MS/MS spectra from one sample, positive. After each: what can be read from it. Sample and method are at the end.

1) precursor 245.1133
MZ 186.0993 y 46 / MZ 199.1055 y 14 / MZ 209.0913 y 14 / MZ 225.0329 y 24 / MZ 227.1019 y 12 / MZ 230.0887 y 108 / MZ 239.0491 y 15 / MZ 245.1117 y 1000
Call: Peaks explained: 227.1019 C10H15N2O4+, 209.0913 C10H13N2O3+. palythine, COC1C(=N)CC(O)(CO)CC1=NCC(=O)O; C10H16N2O5, [M+H]+. No standard was run. Likely class: Carboxylic acids and derivatives. RT 38 s.
Ranked candidates for C10H16N2O5 [M+H]+: palythine, COC1C(=N)CC(O)(CO)CC1=NCC(=O)O: 0.91; none of these: 0.09

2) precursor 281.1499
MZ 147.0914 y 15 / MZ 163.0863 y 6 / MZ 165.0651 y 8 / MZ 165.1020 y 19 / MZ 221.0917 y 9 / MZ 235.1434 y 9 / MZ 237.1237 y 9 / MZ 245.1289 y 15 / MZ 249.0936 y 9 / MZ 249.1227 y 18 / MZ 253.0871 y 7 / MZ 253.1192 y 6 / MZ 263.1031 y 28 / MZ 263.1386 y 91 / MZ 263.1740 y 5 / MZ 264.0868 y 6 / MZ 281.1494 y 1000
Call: The ion is C14H21N2O4+. RT 40 s.

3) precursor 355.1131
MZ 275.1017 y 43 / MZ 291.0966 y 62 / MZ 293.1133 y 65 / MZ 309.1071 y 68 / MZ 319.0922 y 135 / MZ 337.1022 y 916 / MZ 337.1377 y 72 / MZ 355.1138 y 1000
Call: Assigned ions: 337.1022 C15H17N2O7+, 319.0922 C15H15N2O6+, 309.1071 C14H17N2O6+, 291.0966 C14H15N2O5+. C15H19N2O8+; most likely C15H18N2O8 as [M+H]+. No structure assigned. RT 59 s.
Ranked candidates for C15H18N2O8 [M+H]+: O=C(O)CCCC(NC=CC1=CC(C(=O)O)=NC(C(=O)O)C1)C(=O)O (in silico): 0.08; Nc1c(CC(=O)O)c(N)c(CC(=O)O)c(CC(=O)O)c1CCC(=O)O: 0.04; Nc1c(CCC(=O)O)c(CC(=O)O)c(N)c(CC(=O)O)c1CC(=O)O: 0.03; none of these: 0.85

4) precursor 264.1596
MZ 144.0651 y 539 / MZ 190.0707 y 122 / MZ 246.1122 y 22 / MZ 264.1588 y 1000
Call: The ion is C15H22NO3+. RT 81 s.

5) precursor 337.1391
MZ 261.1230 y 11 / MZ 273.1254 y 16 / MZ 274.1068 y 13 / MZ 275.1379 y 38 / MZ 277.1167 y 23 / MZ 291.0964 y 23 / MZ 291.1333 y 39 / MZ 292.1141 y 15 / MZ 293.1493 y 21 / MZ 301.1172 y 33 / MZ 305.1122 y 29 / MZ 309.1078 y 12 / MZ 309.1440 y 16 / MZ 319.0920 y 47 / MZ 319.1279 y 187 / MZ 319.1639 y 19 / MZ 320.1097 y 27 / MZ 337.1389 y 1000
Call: Ion formula probably C16H21N2O6+. RT 125 s.

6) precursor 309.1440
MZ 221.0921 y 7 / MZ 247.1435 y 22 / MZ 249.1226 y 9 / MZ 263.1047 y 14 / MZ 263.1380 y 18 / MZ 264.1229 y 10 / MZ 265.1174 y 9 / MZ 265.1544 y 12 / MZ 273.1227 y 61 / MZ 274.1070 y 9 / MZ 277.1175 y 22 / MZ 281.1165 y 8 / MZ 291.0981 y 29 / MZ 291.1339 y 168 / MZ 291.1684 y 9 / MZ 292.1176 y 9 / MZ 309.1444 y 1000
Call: Peaks explained: 291.1339 C15H19N2O4+, 277.1175 C14H17N2O4+, 273.1227 C15H17N2O3+, 265.1544 C14H21N2O3+, 263.1380 C14H19N2O3+, 247.1435 C14H19N2O2+. The ion is C15H21N2O5+. RT 151 s.

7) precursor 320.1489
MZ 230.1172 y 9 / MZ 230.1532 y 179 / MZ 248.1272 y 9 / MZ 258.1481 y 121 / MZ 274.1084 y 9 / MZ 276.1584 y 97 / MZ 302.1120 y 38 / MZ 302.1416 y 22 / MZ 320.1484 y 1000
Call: Fragment formulas: 276.1584 C16H22NO3+, 258.1481 C16H20NO2+, 248.1272 C14H18NO3+, 230.1532 C15H20NO+, 230.1172 C14H16NO2+. The ion is C17H22NO5+. RT 156 s.

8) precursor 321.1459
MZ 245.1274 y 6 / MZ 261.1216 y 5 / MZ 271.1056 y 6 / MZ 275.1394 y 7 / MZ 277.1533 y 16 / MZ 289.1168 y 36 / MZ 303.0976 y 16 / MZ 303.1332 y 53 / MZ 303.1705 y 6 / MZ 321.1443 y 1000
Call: Peaks explained: 303.1332 C16H19N2O4+, 289.1168 C15H17N2O4+. The ion is C16H21N2O5+. RT 169 s.

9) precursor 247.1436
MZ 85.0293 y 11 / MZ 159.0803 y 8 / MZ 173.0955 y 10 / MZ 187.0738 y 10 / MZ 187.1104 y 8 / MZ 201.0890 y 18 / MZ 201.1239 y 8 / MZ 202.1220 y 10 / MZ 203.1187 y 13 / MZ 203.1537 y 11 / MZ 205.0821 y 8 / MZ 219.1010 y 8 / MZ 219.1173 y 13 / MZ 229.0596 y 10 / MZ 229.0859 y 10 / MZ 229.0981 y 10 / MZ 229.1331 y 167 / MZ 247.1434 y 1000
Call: Fragment formulas: 229.1331 C14H17N2O+, 203.1537 C13H19N2+, 202.1220 C13H16NO+, 173.0955 C12H13O+. The ion is C14H19N2O2+. RT 178 s.

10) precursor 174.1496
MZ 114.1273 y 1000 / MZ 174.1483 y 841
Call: C9H20NO2+; most likely C9H19NO2 as [M+H]+. No structure assigned. Likely class: Carboxylic acids and derivatives. RT 188 s.
Ranked candidates for C9H19NO2 [M+H]+: 3-(hexylamino)propanoic acid, CCCCCCNCCC(=O)O: 0.09; Imagabalin, CCCC(C)CC(N)CC(=O)O: 0.07; none of these: 0.84

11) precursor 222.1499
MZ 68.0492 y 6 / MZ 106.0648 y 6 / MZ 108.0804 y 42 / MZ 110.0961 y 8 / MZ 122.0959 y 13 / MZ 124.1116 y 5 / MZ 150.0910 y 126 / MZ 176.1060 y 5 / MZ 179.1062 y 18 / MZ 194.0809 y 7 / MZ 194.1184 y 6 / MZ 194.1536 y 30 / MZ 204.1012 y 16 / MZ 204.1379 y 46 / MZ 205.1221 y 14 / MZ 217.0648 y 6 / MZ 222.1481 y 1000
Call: Peaks explained: 204.1379 C13H18NO+, 194.1536 C12H20NO+, 150.0910 C9H12NO+, 108.0804 C7H10N+. The ion is C13H20NO2+. RT 195 s.

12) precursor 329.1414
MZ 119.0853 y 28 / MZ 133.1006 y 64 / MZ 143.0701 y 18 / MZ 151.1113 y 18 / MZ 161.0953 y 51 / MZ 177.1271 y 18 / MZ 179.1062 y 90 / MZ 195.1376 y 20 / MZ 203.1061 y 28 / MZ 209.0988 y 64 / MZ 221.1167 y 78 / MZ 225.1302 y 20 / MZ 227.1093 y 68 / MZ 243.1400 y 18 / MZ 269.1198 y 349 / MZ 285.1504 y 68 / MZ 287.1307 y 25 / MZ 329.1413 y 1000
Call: Fragments: 269.1198 C14H21O3S+, 221.1167 C13H17O3+, 179.1062 C11H15O2+. Ion C16H25O5S+; neutral C16H24O5S, RDBE 5; structure open. RT 198 s.

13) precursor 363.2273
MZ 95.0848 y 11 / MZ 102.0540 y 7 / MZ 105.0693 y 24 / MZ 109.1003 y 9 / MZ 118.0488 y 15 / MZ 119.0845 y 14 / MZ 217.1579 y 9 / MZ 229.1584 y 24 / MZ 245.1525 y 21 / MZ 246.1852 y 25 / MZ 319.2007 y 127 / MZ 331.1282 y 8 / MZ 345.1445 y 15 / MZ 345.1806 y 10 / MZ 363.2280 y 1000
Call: Fragments: 319.2007 C18H27N2O3+, 246.1852 C16H24NO+. Ion formula probably C20H31N2O4+. RT 217 s.

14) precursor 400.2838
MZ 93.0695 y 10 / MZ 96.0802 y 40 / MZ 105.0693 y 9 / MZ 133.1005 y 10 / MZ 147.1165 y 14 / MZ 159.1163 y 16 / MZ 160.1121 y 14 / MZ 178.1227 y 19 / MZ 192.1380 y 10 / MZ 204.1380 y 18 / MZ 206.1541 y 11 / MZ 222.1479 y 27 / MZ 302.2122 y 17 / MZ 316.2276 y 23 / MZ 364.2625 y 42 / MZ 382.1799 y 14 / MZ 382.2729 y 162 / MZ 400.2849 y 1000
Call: Main product ions: 382.2729 C25H36NO2+, 364.2625 C25H34NO+, 96.0802 C6H10N+. The ion is C25H38NO3+. RT 221 s.

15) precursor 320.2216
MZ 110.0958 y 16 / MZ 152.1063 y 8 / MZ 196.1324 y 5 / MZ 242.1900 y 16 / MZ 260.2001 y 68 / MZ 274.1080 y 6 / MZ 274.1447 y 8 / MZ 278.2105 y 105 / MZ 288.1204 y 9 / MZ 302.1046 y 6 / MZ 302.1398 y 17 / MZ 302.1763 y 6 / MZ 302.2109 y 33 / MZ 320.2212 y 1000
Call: Fragment formulas: 302.2109 C19H28NO2+, 278.2105 C17H28NO2+, 260.2001 C17H26NO+, 242.1900 C17H24N+, 152.1063 C9H14NO+, 110.0958 C7H12N+. The ion is C19H30NO3+. RT 238 s.

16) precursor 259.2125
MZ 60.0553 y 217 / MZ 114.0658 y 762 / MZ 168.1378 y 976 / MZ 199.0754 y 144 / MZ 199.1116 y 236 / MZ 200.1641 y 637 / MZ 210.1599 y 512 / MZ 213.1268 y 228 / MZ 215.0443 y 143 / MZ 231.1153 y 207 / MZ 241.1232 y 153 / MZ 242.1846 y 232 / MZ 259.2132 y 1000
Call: Fragment formulas: 210.1599 C11H20N3O+, 200.1641 C11H22NO2+, 168.1378 C10H18NO+, 114.0658 C4H8N3O+. C12H27N4O2+; most likely C12H26N4O2 as [M+H]+. No structure assigned. Likely class: Carboxylic acids and derivatives. RT 276 s.

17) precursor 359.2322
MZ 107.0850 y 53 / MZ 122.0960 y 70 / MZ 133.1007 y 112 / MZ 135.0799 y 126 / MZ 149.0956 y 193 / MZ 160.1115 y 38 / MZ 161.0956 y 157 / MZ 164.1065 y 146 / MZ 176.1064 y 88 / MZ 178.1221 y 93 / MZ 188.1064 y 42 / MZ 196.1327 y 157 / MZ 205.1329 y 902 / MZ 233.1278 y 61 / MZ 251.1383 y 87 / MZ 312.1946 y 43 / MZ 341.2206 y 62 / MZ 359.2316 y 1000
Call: Peaks explained: 205.1329 C12H17N2O+, 161.0956 C11H13O+, 149.0956 C10H13O+. The ion is C21H31N2O3+. RT 288 s.

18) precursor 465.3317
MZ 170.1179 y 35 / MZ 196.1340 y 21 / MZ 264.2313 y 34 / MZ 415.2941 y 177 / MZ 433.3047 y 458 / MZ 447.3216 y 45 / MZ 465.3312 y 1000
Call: Assigned ions: 447.3216 C26H43N2O4+, 433.3047 C25H41N2O4+, 415.2941 C25H39N2O3+, 264.2313 C17H30NO+, 170.1179 C9H16NO2+. The ion is C26H45N2O5+. RT 310 s.

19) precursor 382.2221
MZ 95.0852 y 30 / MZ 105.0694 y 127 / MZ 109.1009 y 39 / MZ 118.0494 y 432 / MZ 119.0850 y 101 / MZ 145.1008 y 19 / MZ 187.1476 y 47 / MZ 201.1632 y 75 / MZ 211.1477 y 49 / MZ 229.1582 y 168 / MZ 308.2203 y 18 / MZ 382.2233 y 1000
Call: Main product ions: 229.1582 C16H21O+, 201.1632 C15H21+, 187.1476 C14H19+, 119.0850 C9H11+, 118.0494 C4H8NO3+, 105.0694 C8H9+. C20H32NO6+; most likely C20H31NO6 as [M+H]+. No structure assigned. RT 322 s.

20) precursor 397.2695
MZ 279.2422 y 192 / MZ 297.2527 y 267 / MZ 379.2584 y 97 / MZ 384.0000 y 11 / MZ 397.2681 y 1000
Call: Peaks explained: 379.2584 C21H35N2O4+, 297.2527 C17H33N2O2+, 279.2422 C17H31N2O+. Ion formula probably C21H37N2O5+. RT 325 s.

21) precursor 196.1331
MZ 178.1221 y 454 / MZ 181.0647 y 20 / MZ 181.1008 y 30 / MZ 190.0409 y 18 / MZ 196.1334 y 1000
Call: The ion is C11H18NO2+. RT 330 s.

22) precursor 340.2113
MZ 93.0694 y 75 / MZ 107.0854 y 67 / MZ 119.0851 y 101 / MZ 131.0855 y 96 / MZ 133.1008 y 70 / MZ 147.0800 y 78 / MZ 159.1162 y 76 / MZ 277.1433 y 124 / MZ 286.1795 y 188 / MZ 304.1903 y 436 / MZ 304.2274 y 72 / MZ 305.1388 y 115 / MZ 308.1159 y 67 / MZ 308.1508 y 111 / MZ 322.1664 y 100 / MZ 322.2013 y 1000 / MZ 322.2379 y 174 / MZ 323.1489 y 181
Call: Assigned ions: 322.2013 C18H28NO4+, 304.1903 C18H26NO3+, 286.1795 C18H24NO2+, 277.1433 C16H21O4+, 131.0855 C10H11+, 119.0851 C9H11+. Ion formula probably C18H30NO5+. RT 340 s.

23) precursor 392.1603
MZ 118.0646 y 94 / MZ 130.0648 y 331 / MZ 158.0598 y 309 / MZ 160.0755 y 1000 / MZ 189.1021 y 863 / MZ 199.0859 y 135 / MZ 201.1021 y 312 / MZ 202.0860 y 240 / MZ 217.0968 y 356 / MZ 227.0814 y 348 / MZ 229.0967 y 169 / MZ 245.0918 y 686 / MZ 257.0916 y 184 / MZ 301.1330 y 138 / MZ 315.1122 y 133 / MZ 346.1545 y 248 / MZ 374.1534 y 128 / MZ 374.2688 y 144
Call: Fragment formulas: 189.1021 C11H13N2O+, 160.0755 C10H10NO+. C22H22N3O4+; most likely C22H21N3O4 as [M+H]+. No structure assigned. RT 361 s.
Ranked candidates for C22H21N3O4 [M+H]+: N#CCCOc1ccc(C2OC(c3c[nH]c4ccccc34)C(=O)NC2CO)cc1: 0.23; N#CCCOc1ccc(C(O)C2COC(c3c[nH]c4ccccc34)C(=O)N2)cc1: 0.13; none of these: 0.64

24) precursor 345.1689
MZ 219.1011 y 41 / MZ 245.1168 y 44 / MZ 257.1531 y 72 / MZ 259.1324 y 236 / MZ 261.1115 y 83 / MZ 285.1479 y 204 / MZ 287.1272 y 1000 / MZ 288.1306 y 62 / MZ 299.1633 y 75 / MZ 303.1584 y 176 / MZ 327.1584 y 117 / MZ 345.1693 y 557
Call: Assigned ions: 287.1272 C17H19O4+, 259.1324 C16H19O3+. The ion is C20H25O5+. RT 376 s.

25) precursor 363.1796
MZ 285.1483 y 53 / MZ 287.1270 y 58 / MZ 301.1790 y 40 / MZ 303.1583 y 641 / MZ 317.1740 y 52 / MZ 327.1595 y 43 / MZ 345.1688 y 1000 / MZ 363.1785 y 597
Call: Fragments: 345.1688 C20H25O5+, 303.1583 C18H23O4+, 287.1270 C17H19O4+, 285.1483 C18H21O3+. C20H27O6+; most likely C20H26O6 as [M+H]+. No structure assigned. RT 385 s.

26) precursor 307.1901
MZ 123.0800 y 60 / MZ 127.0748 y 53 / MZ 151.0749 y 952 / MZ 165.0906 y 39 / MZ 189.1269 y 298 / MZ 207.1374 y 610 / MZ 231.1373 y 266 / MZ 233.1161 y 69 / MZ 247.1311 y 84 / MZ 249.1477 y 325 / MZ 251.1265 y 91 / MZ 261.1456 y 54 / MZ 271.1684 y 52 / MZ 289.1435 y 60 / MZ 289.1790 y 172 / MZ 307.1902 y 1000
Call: Fragment formulas: 249.1477 C15H21O3+, 207.1374 C13H19O2+, 189.1269 C13H17O+, 151.0749 C9H11O2+. The ion is C18H27O4+. RT 390 s.

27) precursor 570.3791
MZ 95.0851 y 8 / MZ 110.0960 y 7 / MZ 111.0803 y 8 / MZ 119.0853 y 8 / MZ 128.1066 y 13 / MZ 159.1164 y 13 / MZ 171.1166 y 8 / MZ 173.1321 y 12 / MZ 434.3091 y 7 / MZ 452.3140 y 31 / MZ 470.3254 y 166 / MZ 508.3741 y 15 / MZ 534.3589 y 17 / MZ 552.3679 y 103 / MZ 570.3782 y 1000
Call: Peaks explained: 552.3679 C34H50NO5+, 470.3254 C29H44NO4+, 452.3140 C29H42NO3+. The ion is C34H52NO6+. RT 394 s.

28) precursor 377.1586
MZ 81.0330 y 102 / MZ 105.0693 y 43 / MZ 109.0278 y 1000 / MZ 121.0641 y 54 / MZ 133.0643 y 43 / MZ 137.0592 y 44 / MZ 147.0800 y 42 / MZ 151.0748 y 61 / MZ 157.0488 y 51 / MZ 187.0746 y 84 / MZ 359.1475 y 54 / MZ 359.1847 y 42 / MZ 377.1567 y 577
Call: Fragments: 109.0278 C6H5O2+, 81.0330 C5H5O+. The ion is C20H25O7+. RT 410 s.

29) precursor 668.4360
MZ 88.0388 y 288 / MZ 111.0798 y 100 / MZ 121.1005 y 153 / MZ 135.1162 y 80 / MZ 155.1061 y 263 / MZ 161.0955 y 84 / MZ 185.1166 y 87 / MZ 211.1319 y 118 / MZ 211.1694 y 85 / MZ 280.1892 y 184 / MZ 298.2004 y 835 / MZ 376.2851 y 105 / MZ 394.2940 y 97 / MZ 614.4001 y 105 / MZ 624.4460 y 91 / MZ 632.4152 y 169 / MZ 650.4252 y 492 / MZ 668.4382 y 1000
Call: The ion is C36H62NO10+. RT 421 s.

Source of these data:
Source given for the study: environmental samples
MS platform: LTQ Orbitrap Elite
Material: seawater dissolved organic matter
Setting: coastal pier, diel sampling
Extract: PPL solid-phase extraction
Method: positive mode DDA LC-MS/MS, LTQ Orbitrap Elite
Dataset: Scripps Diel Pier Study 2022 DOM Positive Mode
